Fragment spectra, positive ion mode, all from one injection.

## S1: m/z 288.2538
vs above 50% of base peak: 88.075 [C4H10NO+] 106.086 [C4H12NO2+ (loss of C12H22O)]
s 15-50%: 227.200 [C14H27O2+ (loss of C2H7NO)] 288.253 [C16H34NO3+ precursor]
m 4-15%: 228.204 270.242 [C16H32NO2+ (loss of H2O)]
w below 4%: 70.065 [C4H8N+] 89.078 107.089
-> Neutral formula C16H33NO3 ([M+H]+); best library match Lauryl diethanolamide, SMILES CCCCCCCCCCCC(=O)N(CCO)CCO. Branching and double-bond position are not determined by this spectrum. Class: Fatty Acyls. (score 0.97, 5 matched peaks). tR 8.6 min.

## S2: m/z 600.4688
vs above 50% of base peak: 89.059 [C4H9O2+] 133.085 [C6H13O3+]
s 15-50%: 71.085 [C5H11+] 85.101 [C6H13+] 177.111 [C8H17O4+]
m 4-15%: 57.070 [C4H9+] 73.064 [C4H9O+] 87.044 107.070 117.090 [C6H13O2+]
w below 4%: 50.015 55.009 77.915 80.988 99.116 111.116 130.086 131.069 151.096 261.738 535.163
-> [M+NH4]+, C30H62O10, C(COCCOCCCCCCCCCCCC)OCCOCCOCCOCCOCCOCCOCCO, Polidocanol [level 2] Chain, branch and double-bond positions are not determined. Class: Organooxygen compounds. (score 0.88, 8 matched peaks). tR 10.1 min.

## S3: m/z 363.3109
vs above 50% of base peak: 71.085 [C5H11+] 89.059 133.085
s 15-50%: 57.069 [C4H9+] 59.049 85.101 [C6H13+] 107.070 [C4H11O3+] 117.091 [C6H13O2+] 151.096 [C6H15O4+] 195.122 [C8H19O5+ (loss of C12H24)]
m 4-15%: 83.085 [C6H11+] 97.101 [C7H13+] 113.132 [C8H17+] 177.111
w below 4%: 57.018 57.033 69.051 69.070 [C5H9+] 83.932 87.043 [C4H7O2+] 101.095 111.116 [C8H15+] 125.877 130.086 135.101 135.162 152.014 212.218 241.992 303.950 308.097 331.229
-> Formula C20H42O5, ion [M+H]+. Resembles 3,6,9,12-Tetraoxatetracosan-1-ol (CCCCCCCCCCCCOCCOCCOCCOCCO) but not peak for peak; possibly an isomer. Branching and double-bond position are not determined by this spectrum. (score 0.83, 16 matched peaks). tR 10.1 min.

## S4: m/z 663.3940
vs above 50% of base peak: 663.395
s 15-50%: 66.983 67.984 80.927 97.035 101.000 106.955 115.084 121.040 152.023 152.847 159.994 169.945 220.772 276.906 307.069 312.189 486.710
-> Unassigned. tR 9.4 min.

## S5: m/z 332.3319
vs above 50% of base peak: 332.331 [C23H42N+ precursor]
m 4-15%: 91.054 [C7H7+] 240.268 [C16H34N+ (loss of C7H8)]
w below 4%: 58.065 [C3H8N+] 92.057 241.272
-> [M]+ of C23H42N: Benzyl-dimethyl-tetradecylammonium, CCCCCCCCCCCCCC[N+](C)(C)Cc1ccccc1, or an isomer much like it. Likely class: Benzene and substituted derivatives. Confidence 0.96. tR 9.3 min.
Possible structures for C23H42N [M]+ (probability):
- Benzyl-dimethyl-tetradecylammonium, CCCCCCCCCCCCCC[N+](C)(C)Cc1ccccc1 0.96
- something else 0.04

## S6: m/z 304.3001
vs above 50% of base peak: 304.299 [C21H38N+ precursor]
m 4-15%: 91.054 [C7H7+] 212.237 [C14H30N+ (loss of C7H8)]
w below 4%: 58.065 [C3H8N+] 92.057 213.240
-> [M]+ of C21H38N: Benzododecinium, CCCCCCCCCCCC[N+](C)(C)Cc1ccccc1, or an isomer much like it. Likely class: Benzene and substituted derivatives. Confidence 0.97. tR 9.0 min.
Possible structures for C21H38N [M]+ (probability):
- Benzododecinium, CCCCCCCCCCCC[N+](C)(C)Cc1ccccc1 0.97
- something else 0.03

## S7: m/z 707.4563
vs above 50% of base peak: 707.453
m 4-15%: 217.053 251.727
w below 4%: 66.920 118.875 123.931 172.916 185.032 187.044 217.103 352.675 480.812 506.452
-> Unassigned. tR 9.4 min.

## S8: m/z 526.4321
vs above 50% of base peak: 89.059 133.085
s 15-50%: 177.112 327.200 [C14H31O8+ (loss of C13H29N)]
m 4-15%: 57.070 [C4H9+] 71.085 [C5H11+] 85.101 [C6H13+] 107.070 [C4H11O3+] 239.149 [C10H23O6+] 283.173
w below 4%: 60.009 73.064 74.093 81.029 87.043 99.116 117.091 125.918 130.086 131.070 166.855 183.210 195.122 217.174 221.137 402.493 418.126 443.330 466.293
-> Ion C27H60NO8+, likely [M+NH4]+ of C27H56O8; structure open. Likely class: Organooxygen compounds. Confidence 0.97. tR 10.4 min.
Possible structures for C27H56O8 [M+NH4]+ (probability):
- CCCCCCCCCCCCCOCCOCCOCCOCCOCCOCCOCCO 0.19
- CCCCCCCCCCCC(C)OCCOCCOCCOCCOCCOCCOCCO (in silico) 0.10
- something else 0.71

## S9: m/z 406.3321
vs above 50% of base peak: 212.237 [C14H30N+ (loss of C11H14O3)] 371.293 [C25H39O2+ (loss of H2O + NH3)] 388.320 [C25H42NO2+ (loss of H2O)]
s 15-50%: 215.179 [C16H23+ (loss of C9H21NO3)] 224.163 [C13H22NO2+ (loss of C12H22O)] 339.265 388.253
m 4-15%: 95.084 [C7H11+] 115.074 [C6H11O2+] 135.116 [C10H15+] 147.115 [C11H15+] 163.147 [C12H19+] 175.148 [C13H19+] 181.122 [C11H17O2+] 206.153 [C13H20NO+] 209.153 [C13H21O2+ (loss of C12H23NO)] 229.193 [C17H25+ (loss of C8H19NO3)] 235.168 [C15H23O2+ (loss of C10H21NO)] 257.187 261.183 275.201 277.214 321.255 [C24H33+ (loss of CH11NO3)] 356.218 370.329 374.196 374.232
-> Ion C25H44NO3+, likely [M+H]+ of C25H43NO3; structure open. Likely class: Steroids and steroid derivatives. Confidence 0.84. tR 8.4 min.
Possible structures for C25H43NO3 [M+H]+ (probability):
- COC(=O)CCC(C)C1CCC2C3C(O)CC4CC(N)CCC4(C)C3CCC12C 0.08
- COC(=O)CCC(C)C1CCC2C3CCC4CC(N)CCC4(C)C3CC(O)C12C (in silico) 0.08
- CNC1CCC2(C)C(C1)CC(O)C1C2CCC2(C)C(C(C)CCC(=O)O)CCC12 0.03
- something else 0.81

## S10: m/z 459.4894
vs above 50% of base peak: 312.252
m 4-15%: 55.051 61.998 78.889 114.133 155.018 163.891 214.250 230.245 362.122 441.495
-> No confident match or formula. tR 8.5 min.

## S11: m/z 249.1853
vs above 50% of base peak: 175.148 [C13H19+ (loss of C3H6O2)] 249.184 [C16H25O2+ precursor]
s 15-50%: 231.174 [C16H23O+ (loss of H2O)]
m 4-15%: 133.101 [C10H13+ (loss of C6H12O2)] 147.117 [C11H15+ (loss of C5H10O2)] 167.106 [C10H15O2+ (loss of C6H10)] 193.122 [C12H17O2+ (loss of C4H8)] 203.179 [C15H23+ (loss of CH2O2)] 215.049
w below 4%: 69.069 83.085 95.085 119.085 [C9H11+ (loss of C7H14O2)] 121.101 [C9H13+ (loss of C7H12O2)] 135.116 161.096 161.132 173.132 175.111 [C12H15O+ (loss of C4H10O)] 176.151 177.164 179.106 [C11H15O2+ (loss of C5H10)] 181.122 189.090 189.127 189.163 [C14H21+ (loss of C2H4O2)] 193.156 194.125 203.141 207.138 207.174 208.206 217.122 217.159 231.138 232.177
-> Ion formula C16H25O2+; adduct and structure open. Confidence 1.00. tR 8.5 min.

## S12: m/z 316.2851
vs above 50% of base peak: 88.075 [C4H10NO+] 106.086 [C4H12NO2+]
s 15-50%: 255.231 [C16H31O2+ (loss of C2H7NO)] 316.284 [C18H38NO3+ precursor]
m 4-15%: 298.273 [C18H36NO2+ (loss of H2O)]
w below 4%: 70.065 134.081 256.171 284.166 298.186
-> Ion C18H38NO3+, likely [M+H]+ of C18H37NO3; structure open. Likely class: Fatty Acyls. Confidence 1.00. tR 9.5 min.
Possible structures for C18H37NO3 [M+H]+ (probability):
- N,N-bis(2-hydroxyethyl)tetradecanamide, CCCCCCCCCCCCCC(=O)N(CCO)CCO 0.50
- something else 0.50

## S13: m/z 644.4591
vs above 50% of base peak: 145.085 [C7H13O3+]
s 15-50%: 73.064 [C4H9O+] 131.070 [C6H11O3+]
m 4-15%: 117.054 [C5H9O3+]
w below 4%: 59.049 87.044 102.892 117.091 147.882 266.960 613.566
-> Ion C31H66NO12+, likely [M+NH4]+ of C31H62O12; structure open. Confidence 0.94. tR 9.1 min.
Possible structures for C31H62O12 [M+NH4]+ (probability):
- CCCCCCCCOCCOCCOCCOCCOCCOCCOCCOCCOCCOCCC(=O)OCC 0.48
- something else 0.52

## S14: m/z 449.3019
vs above 50% of base peak: 431.289 [C25H39N2O4+ (loss of H2O)]
s 15-50%: 121.039 [C6H5N2O+] 449.296 [C25H41N2O5+ precursor]
m 4-15%: 139.050 [C6H7N2O2+] 189.112 [C9H17O4+] 279.231 [C18H31O2+ (loss of C7H10N2O3)]
w below 4%: 81.069 83.085 95.085 111.080 121.100 129.090 139.075 141.127 143.106 149.131 153.065 157.086 233.225 237.109 243.210 261.222 417.270
-> Ion formula C25H41N2O5+; adduct and structure open. Confidence 0.98. tR 9.3 min.

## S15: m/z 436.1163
vs above 50% of base peak: 286.026 [C15H9ClNO3+ (loss of C6H14O4)]
s 15-50%: 318.052 [C16H13ClNO4+ (loss of C5H10O3)] 332.067 [C17H15ClNO4+ (loss of C4H8O3)] 390.073 [C19H17ClNO6+ (loss of C2H6O)]
m 4-15%: 330.052 [C17H13ClNO4+ (loss of C4H10O3)] 346.082 [C18H17ClNO4+ (loss of C3H6O3)] 362.077 [C18H17ClNO5+ (loss of C3H6O2)]
w below 4%: 115.075 139.050 285.166 314.056 317.043 317.191 348.061 417.278 418.289
-> Ion C21H23ClNO7+, likely [M+H]+ of C21H22ClNO7; structure open. Likely class: Benzene and substituted derivatives. Confidence 0.98. tR 8.5 min.
Possible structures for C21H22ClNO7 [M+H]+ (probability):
- CCOC(=O)c1c(COCC(=O)OC)nc(C)c(C(=O)OC)c1-c1ccccc1Cl (in silico) 0.19
- CCOC(=O)c1c(C)nc(COCC(=O)O)c(C(=O)OCC)c1-c1ccccc1Cl (in silico) 0.03
- something else 0.78

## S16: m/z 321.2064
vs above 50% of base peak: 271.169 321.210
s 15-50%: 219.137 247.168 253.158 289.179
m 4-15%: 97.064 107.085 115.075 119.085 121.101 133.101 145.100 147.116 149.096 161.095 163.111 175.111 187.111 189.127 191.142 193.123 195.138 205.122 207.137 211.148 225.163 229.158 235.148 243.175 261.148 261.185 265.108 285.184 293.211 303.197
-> Unassigned. tR 9.1 min.

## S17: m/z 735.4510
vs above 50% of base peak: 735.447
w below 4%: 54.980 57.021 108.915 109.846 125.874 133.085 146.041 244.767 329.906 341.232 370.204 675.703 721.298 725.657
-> Unknown. tR 9.9 min.

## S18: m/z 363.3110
vs above 50% of base peak: 71.085 [C5H11+] 89.059
s 15-50%: 57.070 [C4H9+] 59.049 [C3H7O+] 85.101 [C6H13+] 117.091 [C6H13O2+] 133.085 195.122 [C8H19O5+ (loss of C12H24)]
m 4-15%: 57.034 [C3H5O+] 97.101 [C7H13+] 107.070 [C4H11O3+] 113.132 [C8H17+] 125.871 128.985 151.096 [C6H15O4+] 208.920 331.224 333.070 346.054 350.013
w below 4%: 62.917 117.113 143.855
-> Ion C20H43O5+, likely [M+H]+ of C20H42O5; structure open. Likely class: Organooxygen compounds. Confidence 0.96. tR 10.1 min.
Possible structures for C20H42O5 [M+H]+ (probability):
- CCCCC(CC)COCC(C)OCC(C)OCC(C)OCC(C)O 0.17
- CCCCCCCCOCC(C)OCC(C)OCC(C)OCC(C)O 0.14
- 3,6,9,12-Tetraoxatetracosan-1-ol, CCCCCCCCCCCCOCCOCCOCCOCCO 0.07
- 2-[2-[2-(2-octoxypropoxy)propoxy]propoxy]propan-1-ol, CCCCCCCCOC(C)COC(C)COC(C)COC(C)CO 0.04
- CCCCC(CC)COC(C)COC(C)COC(C)COC(C)CO 0.03
- something else 0.55

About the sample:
Source given for the study: environmental samples
Acquired on: LTQ Orbitrap Elite
Study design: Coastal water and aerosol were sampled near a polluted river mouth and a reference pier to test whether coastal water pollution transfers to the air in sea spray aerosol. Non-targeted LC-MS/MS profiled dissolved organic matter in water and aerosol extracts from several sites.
Extract: PPL solid-phase extraction
Latitude and longitude as deposited: 32.55 N, 117.08 W
Setting: river water (Tijuana River)
Material: seawater or river water
Method: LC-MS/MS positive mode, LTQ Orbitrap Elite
Site: Tijuana River
Dataset: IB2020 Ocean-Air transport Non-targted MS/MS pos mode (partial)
